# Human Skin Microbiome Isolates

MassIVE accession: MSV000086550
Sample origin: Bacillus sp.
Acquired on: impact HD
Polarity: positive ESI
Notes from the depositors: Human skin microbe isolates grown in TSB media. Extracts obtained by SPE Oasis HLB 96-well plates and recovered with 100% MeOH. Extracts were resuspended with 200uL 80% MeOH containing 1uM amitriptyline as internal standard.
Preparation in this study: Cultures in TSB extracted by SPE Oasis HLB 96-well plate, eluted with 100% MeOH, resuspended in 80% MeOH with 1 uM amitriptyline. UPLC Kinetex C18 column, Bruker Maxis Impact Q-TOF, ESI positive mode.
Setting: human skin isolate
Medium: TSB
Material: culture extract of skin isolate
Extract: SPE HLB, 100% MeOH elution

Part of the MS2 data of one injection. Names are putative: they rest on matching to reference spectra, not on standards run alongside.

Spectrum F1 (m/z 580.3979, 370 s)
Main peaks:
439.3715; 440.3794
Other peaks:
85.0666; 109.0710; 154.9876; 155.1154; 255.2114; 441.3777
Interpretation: The ion is C29H59NO8P+. (p = 0.95).
Peak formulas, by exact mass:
255.2114 = C19H27+

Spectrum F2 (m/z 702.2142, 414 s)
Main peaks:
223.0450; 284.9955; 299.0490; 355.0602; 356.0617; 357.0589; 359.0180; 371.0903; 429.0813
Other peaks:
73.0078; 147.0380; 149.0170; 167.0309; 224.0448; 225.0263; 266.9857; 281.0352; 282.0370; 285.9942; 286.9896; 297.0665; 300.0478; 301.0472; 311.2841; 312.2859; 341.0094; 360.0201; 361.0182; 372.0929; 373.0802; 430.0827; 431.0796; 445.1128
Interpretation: Level 4: C30H34F3N3O13 | [M+H]+.
Peak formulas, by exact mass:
373.0802 = C19H12F3N2O3+
223.0450 = C7H11O8+
147.0380 = C2H6F3N2O2+

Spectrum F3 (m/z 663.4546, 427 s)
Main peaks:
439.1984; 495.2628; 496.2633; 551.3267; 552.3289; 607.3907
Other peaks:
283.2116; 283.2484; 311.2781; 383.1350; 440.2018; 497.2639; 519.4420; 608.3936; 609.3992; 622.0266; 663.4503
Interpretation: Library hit: Tris(2,4-di-tert-butylphenyl)phosphate; C42H63O4P; [M+H]+; CC(C)(C)c1ccc(OP(=O)(Oc2ccc(C(C)(C)C)cc2C(C)(C)C)Oc2ccc(C(C)(C)C)cc2C(C)(C)C)c(C(C)(C)C)c1.
Peak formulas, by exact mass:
663.4503 = C42H64O4P+ (precursor)
607.3907 = C38H56O4P+ (C4H8 lost)
551.3267 = C34H48O4P+ (C8H16 lost)
